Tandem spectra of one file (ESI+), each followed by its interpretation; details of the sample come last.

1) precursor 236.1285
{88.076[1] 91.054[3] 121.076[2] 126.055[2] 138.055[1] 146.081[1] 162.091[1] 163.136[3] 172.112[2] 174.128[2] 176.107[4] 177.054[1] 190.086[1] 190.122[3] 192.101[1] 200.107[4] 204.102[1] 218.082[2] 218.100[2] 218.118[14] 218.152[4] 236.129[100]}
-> Main product ions: 218.118 C13H16NO2+, 200.107 C13H14NO+, 176.107 C11H14NO+. Composition C13H18NO3+; not identified further. Retention 0.7 min.

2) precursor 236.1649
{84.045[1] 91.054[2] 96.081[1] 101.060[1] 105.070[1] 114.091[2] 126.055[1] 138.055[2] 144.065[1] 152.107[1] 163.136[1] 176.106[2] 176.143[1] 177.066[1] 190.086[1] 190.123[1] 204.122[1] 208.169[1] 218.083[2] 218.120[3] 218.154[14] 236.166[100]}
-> Composition C14H22NO2+; not identified further. Retention 0.7 min.

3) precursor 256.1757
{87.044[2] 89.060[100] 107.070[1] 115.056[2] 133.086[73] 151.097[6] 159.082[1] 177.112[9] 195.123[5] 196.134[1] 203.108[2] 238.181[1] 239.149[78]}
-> pentaethylene glycol, OCCOCCOCCOCCOCCO; C10H22O6, [M+NH4]+. No standard was run. Likely class: Organooxygen compounds. Retention 0.7 min.
Structure candidates for C10H22O6 [M+NH4]+, most likely first: pentaethylene glycol, OCCOCCOCCOCCOCCO: 91%; something else: 9%

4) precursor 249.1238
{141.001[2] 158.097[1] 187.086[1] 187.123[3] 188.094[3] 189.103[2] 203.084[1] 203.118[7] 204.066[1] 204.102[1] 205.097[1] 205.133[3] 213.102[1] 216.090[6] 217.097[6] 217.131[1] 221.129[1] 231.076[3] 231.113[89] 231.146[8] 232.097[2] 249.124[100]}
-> Likely formula C13H16N2O3 ([M+H]+, ion C13H17N2O3+). Retention 0.7 min.
Structure candidates for C13H16N2O3 [M+H]+, most likely first: Cc1c(N)c(O)c2c(C)c3n(c2c1O)CCC3O: 5%; Cc1c(CO)c2c(n1C)C(=O)C=C(N(C)C)C2=O: 5%; CC1=C(N2CC2)C(=O)C(CCO)=C(N2CC2)C1=O: 3%; something else: 87%

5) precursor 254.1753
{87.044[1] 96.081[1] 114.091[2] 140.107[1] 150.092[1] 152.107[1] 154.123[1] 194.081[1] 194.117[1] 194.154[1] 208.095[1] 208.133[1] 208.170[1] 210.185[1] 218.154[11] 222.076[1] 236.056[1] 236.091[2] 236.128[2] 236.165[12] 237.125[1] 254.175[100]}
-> Likely formula C14H23NO3 ([M+H]+, ion C14H24NO3+). Retention 0.7 min.

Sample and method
Source given for the study: Ocean Environmental Samples
Acquired on: Q Exactive
Sample metadata: method: Q Exactive LC-MS
Title: 220420 PlumesBlooms EnvMetabOrbi
